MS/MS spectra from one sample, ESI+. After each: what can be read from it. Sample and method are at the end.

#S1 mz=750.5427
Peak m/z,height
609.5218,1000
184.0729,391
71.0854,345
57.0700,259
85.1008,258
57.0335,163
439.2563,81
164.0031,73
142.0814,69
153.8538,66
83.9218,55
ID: Composition C43H77NO7P+; not identified further.
Fragment ions: m/z 609.5218 C41H69O3+ (C2H8NO4P lost); m/z 184.0729 C5H15NO4P+; m/z 85.1008 C6H13+; m/z 71.0854 C5H11+; m/z 57.0700 C4H9+; m/z 57.0335 C3H5O+

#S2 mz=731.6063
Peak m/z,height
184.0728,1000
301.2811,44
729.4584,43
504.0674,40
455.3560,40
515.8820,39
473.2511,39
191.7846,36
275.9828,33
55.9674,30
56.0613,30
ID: [M+H]+ of SM 36:1;O2, C41H83N2O6P (rule-based lipid annotation). Sum composition; the individual chains are not resolved.
Fragment ions: m/z 184.0728 C5H15NO4P+

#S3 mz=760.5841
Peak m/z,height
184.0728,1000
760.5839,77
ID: Ion C42H83NO8P+, likely [M+H]+ of C42H82NO8P; structure open. Likely class: Glycerophospholipids.
Fragment ions: m/z 760.5839 C42H83NO8P+ (precursor); m/z 184.0728 C5H15NO4P+

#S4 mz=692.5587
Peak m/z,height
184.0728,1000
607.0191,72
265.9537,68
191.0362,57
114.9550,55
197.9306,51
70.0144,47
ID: Level 3: PC O-30:0 | C38H78NO7P | [M+H]+.
Fragment ions: m/z 184.0728 C5H15NO4P+

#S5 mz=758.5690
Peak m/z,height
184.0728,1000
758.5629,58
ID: Fragments are those of a phosphatidylcholine. Mass fits PC 34:2, C42H80NO8P, as [M+H]+.
Fragment ions: m/z 758.5629 C42H81NO8P+ (precursor); m/z 184.0728 C5H15NO4P+

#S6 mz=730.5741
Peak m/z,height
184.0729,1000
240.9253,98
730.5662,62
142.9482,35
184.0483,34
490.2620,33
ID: Composition C41H81NO7P+; not identified further.
Fragment ions: m/z 730.5662 C41H81NO7P+ (precursor); m/z 184.0729 C5H15NO4P+

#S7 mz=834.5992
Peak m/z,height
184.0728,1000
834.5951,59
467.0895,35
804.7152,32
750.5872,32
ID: Fragments are those of a phosphatidylcholine. Mass fits PC 40:6, C48H84NO8P, as [M+H]+.
Fragment ions: m/z 834.5951 C48H85NO8P+ (precursor); m/z 184.0728 C5H15NO4P+

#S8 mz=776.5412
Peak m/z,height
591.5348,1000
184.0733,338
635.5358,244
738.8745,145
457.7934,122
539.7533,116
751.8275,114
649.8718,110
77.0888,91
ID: phosphatidylserine; PS 35:1; C41H78NO10P; [M+H]+. Only the total of carbons and double bonds is known.
Fragment ions: m/z 635.5358 C36H76O6P+ (C5H3NO4 lost); m/z 591.5348 C38H71O4+ (C3H8NO6P lost)

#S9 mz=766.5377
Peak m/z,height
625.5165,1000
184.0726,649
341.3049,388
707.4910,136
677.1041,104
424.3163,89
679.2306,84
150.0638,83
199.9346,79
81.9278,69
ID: Composition C43H77NO8P+; not identified further.
Fragment ions: m/z 625.5165 C41H69O4+ (C2H8NO4P lost); m/z 424.3163 C21H47NO5P+; m/z 341.3049 C21H41O3+; m/z 184.0726 C5H15NO4P+

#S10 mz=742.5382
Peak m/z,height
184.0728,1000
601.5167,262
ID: Composition C41H77NO8P+; not identified further. Likely class: Glycerophospholipids.
Fragment ions: m/z 601.5167 C39H69O4+ (C2H8NO4P lost); m/z 184.0728 C5H15NO4P+

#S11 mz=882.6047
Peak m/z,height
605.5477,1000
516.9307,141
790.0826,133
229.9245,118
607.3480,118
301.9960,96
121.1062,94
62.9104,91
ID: Level 3: PI 36:1 | C45H85O13P | [M+NH4]+. Sum composition; the individual chains are not resolved.
Fragment ions: m/z 607.3480 C29H54NO10P+•; m/z 605.5477 C39H73O4+

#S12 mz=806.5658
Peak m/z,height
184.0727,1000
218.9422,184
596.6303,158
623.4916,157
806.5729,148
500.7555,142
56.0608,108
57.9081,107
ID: Composition C44H82NNaO8P+; not identified further. Likely class: Glycerophospholipids. Another ion of the same compound would help confirm this.

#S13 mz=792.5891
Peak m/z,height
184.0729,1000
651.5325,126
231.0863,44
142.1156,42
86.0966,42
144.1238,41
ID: [M+H]+ of PC O-38:6, C46H82NO7P (rule-based lipid annotation).
Fragment ions: m/z 184.0729 C5H15NO4P+; m/z 86.0966 C5H12N+

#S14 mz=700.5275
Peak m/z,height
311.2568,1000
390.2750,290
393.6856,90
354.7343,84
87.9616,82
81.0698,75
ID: Composition C39H75NO7P+; not identified further.
Fragment ions: m/z 390.2750 C20H41NO4P+; m/z 311.2568 C19H35O3+; m/z 81.0698 C6H9+

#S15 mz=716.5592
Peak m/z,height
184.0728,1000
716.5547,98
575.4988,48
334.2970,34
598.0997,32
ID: [M+H]+ of PC O-32:2, C40H78NO7P (rule-based lipid annotation). Sum composition; the individual chains are not resolved.
Fragment ions: m/z 716.5547 C40H79NO7P+ (precursor); m/z 575.4988 C37H67O4+ (C3H12NO3P lost); m/z 184.0728 C5H15NO4P+

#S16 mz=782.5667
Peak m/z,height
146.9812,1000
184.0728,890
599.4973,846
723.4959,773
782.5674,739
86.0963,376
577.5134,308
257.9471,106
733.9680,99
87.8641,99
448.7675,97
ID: Composition C42H82NNaO8P+; not identified further.
Fragment ions: m/z 782.5674 C42H82NNaO8P+ (precursor); m/z 599.4973 C37H68NaO4+ (C5H14NO4P lost); m/z 577.5134 C35H70NaO4+; m/z 146.9812 C2H5NaO4P+; m/z 86.0963 C5H12N+

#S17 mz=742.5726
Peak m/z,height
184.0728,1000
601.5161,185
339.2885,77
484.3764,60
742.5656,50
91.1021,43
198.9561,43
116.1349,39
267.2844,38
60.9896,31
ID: Level 3: PC O-34:3 | C42H80NO7P | [M+H]+.
Fragment ions: m/z 742.5656 C42H81NO7P+ (precursor); m/z 601.5161 C39H69O4+ (C3H12NO3P lost); m/z 484.3764 C24H55NO6P+; m/z 339.2885 C21H39O3+; m/z 184.0728 C5H15NO4P+

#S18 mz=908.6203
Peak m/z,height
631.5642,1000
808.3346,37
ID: phosphatidylinositol; PI 38:2; C47H87O13P; [M+NH4]+.
Fragment ions: m/z 631.5642 C41H75O4+

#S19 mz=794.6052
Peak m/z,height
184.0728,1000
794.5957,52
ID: [M+H]+ of PC O-38:5, C46H84NO7P (rule-based lipid annotation).
Fragment ions: m/z 794.5957 C46H85NO7P+ (precursor); m/z 184.0728 C5H15NO4P+

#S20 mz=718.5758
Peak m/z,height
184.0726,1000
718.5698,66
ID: Lipid: PC O-32:1 (C40H80NO7P, [M+H]+).
Fragment ions: m/z 718.5698 C40H81NO7P+ (precursor); m/z 184.0726 C5H15NO4P+

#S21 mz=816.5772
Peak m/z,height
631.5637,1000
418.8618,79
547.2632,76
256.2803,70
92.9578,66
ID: Lipid: PS 38:2 (C44H82NO10P, [M+H]+).
Fragment ions: m/z 631.5637 C41H75O4+ (C3H8NO6P lost); m/z 547.2632 C26H44O10P+

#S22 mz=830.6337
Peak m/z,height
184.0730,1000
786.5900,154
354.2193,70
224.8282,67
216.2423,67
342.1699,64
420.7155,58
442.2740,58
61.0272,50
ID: No confident match or formula.

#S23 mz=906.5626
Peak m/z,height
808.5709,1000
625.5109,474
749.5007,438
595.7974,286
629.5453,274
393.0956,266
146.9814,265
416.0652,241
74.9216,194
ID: No annotation.

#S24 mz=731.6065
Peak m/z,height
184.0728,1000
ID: [M+H]+ of SM 36:1;O2, C41H83N2O6P (rule-based lipid annotation).
Fragment ions: m/z 184.0728 C5H15NO4P+

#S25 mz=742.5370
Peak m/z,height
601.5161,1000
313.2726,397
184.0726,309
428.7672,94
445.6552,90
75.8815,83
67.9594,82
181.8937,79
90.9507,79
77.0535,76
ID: Composition C41H77NO8P+; not identified further. Likely class: Glycerophospholipids.
Fragment ions: m/z 601.5161 C39H69O4+ (C2H8NO4P lost); m/z 313.2726 C19H37O3+; m/z 184.0726 C5H15NO4P+

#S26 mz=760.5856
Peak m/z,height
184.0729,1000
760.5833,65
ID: Ion C42H83NO8P+, likely [M+H]+ of C42H82NO8P; structure open.
Fragment ions: m/z 760.5833 C42H83NO8P+ (precursor); m/z 184.0729 C5H15NO4P+

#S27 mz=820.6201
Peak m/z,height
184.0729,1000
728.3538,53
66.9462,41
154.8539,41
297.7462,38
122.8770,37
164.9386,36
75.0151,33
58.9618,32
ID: [M+H]+ of PC O-40:6, C48H86NO7P (rule-based lipid annotation). Only the total of carbons and double bonds is known.
Fragment ions: m/z 184.0729 C5H15NO4P+

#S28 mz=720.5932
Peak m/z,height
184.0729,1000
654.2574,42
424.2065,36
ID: [M+H]+ of PC O-32:0, C40H82NO7P (rule-based lipid annotation).
Fragment ions: m/z 184.0729 C5H15NO4P+

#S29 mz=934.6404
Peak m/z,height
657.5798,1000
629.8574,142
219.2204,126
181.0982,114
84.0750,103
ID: Fragments are those of a phosphatidylinositol. Mass fits PI 40:3, C49H89O13P, as [M+NH4]+.
Fragment ions: m/z 657.5798 C43H77O4+; m/z 181.0982 C7H18O3P+

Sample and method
Source: Homo sapiens
MS platform: Thermo Q Exactive Orbitrap
Genotype: THEM6 overexpression
Material: prostate cancer cells
Strain: CWR22res
Extract: butanol-methanol 1:1
Sample metadata: chromatography: Reversed phase; Acquity CSH C18 (100 x 2.1mm, 1.7um); condition: CWR22res_T6_OE
Data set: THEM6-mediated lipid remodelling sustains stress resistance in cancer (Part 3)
